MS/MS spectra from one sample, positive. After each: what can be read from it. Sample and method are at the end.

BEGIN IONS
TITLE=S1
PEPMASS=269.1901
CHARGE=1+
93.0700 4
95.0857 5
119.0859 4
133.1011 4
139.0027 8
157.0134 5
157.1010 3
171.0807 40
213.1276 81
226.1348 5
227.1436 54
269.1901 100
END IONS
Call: Composition C19H25O+; not identified further. Confidence 1.00. Retention 10.7 min.
Peak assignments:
- 269.1901: C19H25O+ (precursor)
- 227.1436: C16H19O+ (loss of C3H6)
- 213.1276: C15H17O+ (loss of C4H8)
- 171.0807: C12H11O+ (loss of C7H14)
- 157.1010: C12H13+
- 133.1011: C10H13+
- 119.0859: C9H11+
- 95.0857: C7H11+
- 93.0700: C7H9+

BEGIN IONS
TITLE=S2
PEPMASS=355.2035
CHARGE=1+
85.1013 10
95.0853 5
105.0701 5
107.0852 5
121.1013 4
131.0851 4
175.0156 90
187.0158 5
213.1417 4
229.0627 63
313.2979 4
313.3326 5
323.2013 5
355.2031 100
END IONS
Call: Ion C19H32O4P+, likely [M+H]+ of C19H31O4P; structure open. Likely class: Organic phosphoric acids and derivatives. Confidence 0.90. Retention 10.7 min.
Peak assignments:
- 355.2031: C19H32O4P+ (precursor)
- 229.0627: C10H14O4P+
- 187.0158: C7H8O4P+
- 175.0156: C6H8O4P+
- 131.0851: C10H11+
- 121.1013: C9H13+
- 107.0852: C8H11+
- 105.0701: C8H9+
- 95.0853: C7H11+
- 85.1013: C6H13+

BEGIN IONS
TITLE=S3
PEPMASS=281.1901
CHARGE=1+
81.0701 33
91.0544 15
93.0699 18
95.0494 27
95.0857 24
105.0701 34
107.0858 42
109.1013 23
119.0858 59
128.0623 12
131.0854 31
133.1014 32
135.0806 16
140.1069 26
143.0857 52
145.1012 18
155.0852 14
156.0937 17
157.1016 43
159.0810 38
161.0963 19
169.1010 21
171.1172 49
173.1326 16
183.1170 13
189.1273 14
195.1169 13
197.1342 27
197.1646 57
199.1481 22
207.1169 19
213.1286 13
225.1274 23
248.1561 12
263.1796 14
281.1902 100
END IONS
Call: Composition C20H25O+; not identified further. Confidence 0.91. Retention 10.7 min.
Peak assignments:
- 281.1902: C20H25O+ (precursor)
- 263.1796: C20H23+ (loss of H2O)
- 248.1561: C19H20+•
- 225.1274: C16H17O+ (loss of C4H8)
- 213.1286: C15H17O+ (loss of C5H8)
- 207.1169: C16H15+ (loss of C4H10O)
- 199.1481: C15H19+ (loss of C5H6O)
- 195.1169: C15H15+ (loss of C5H10O)
- 189.1273: C13H17O+ (loss of C7H8)
- 183.1170: C14H15+ (loss of C6H10O)
- 173.1326: C13H17+
- 171.1172: C13H15+
- 169.1010: C13H13+
- 161.0963: C11H13O+
- 159.0810: C11H11O+
- 157.1016: C12H13+
- 156.0937: C12H12+•
- 155.0852: C12H11+
- 145.1012: C11H13+
- 143.0857: C11H11+
- 135.0806: C9H11O+
- 133.1014: C10H13+
- 131.0854: C10H11+
- 128.0623: C10H8+•
- 119.0858: C9H11+
- 109.1013: C8H13+
- 107.0858: C8H11+
- 105.0701: C8H9+
- 95.0857: C7H11+
- 95.0494: C6H7O+
- 93.0699: C7H9+
- 91.0544: C7H7+
- 81.0701: C6H9+

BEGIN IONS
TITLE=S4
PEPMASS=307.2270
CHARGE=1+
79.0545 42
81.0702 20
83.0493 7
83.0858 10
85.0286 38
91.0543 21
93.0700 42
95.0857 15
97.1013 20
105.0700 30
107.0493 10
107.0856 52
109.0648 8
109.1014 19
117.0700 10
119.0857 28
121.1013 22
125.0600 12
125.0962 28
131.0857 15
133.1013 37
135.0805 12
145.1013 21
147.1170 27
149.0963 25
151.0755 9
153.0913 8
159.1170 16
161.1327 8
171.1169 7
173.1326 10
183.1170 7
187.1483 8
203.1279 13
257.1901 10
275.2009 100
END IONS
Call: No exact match. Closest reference: FA 18:2;O3 ([M+H-2H2O]+ 293.2111), shifted by +14.0157 (+CH2). That gives C19H31O3+. The link is tentative. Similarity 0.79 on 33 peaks. Retention 10.7 min.
Peak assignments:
- 275.2009: C18H27O2+ (loss of CH4O)
- 257.1901: C18H25O+ (loss of CH6O2)
- 187.1483: C14H19+
- 173.1326: C13H17+
- 161.1327: C12H17+
- 159.1170: C12H15+
- 149.0963: C10H13O+
- 147.1170: C11H15+
- 145.1013: C11H13+
- 135.0805: C9H11O+
- 133.1013: C10H13+
- 131.0857: C10H11+
- 125.0962: C8H13O+
- 121.1013: C9H13+
- 119.0857: C9H11+
- 117.0700: C9H9+
- 109.1014: C8H13+
- 109.0648: C7H9O+
- 107.0856: C8H11+
- 107.0493: C7H7O+
- 105.0700: C8H9+
- 97.1013: C7H13+
- 95.0857: C7H11+
- 93.0700: C7H9+
- 91.0543: C7H7+
- 83.0858: C6H11+
- 81.0702: C6H9+
- 79.0545: C6H7+

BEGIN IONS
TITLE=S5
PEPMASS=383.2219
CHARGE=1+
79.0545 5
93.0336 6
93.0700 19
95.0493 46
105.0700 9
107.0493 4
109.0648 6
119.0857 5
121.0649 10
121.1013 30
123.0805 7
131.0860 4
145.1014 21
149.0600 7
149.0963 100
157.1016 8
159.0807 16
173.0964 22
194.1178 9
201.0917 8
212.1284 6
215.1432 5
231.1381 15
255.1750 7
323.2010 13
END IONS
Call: Composition C24H31O4+; not identified further. Confidence 0.94. Retention 10.8 min.
Peak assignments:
- 323.2010: C22H27O2+ (loss of C2H4O2)
- 255.1750: C18H23O+
- 231.1381: C15H19O2+
- 215.1432: C15H19O+
- 201.0917: C13H13O2+
- 173.0964: C12H13O+
- 159.0807: C11H11O+
- 157.1016: C12H13+
- 149.0963: C10H13O+
- 149.0600: C9H9O2+
- 145.1014: C11H13+
- 131.0860: C10H11+
- 123.0805: C8H11O+
- 121.1013: C9H13+
- 121.0649: C8H9O+
- 119.0857: C9H11+
- 109.0648: C7H9O+
- 107.0493: C7H7O+
- 105.0700: C8H9+
- 95.0493: C6H7O+
- 93.0700: C7H9+
- 93.0336: C6H5O+
- 79.0545: C6H7+

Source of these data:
Source given for the study: Ocean Environmental Samples
Acquired on: Q Exactive
Study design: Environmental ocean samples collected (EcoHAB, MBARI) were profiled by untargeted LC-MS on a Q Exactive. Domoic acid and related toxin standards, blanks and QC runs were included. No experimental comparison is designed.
Run details: method: Q Exactive
Data set: 220420 EcoHABMBARI0421 EnvMetabOrbi
Keywords: Ocean
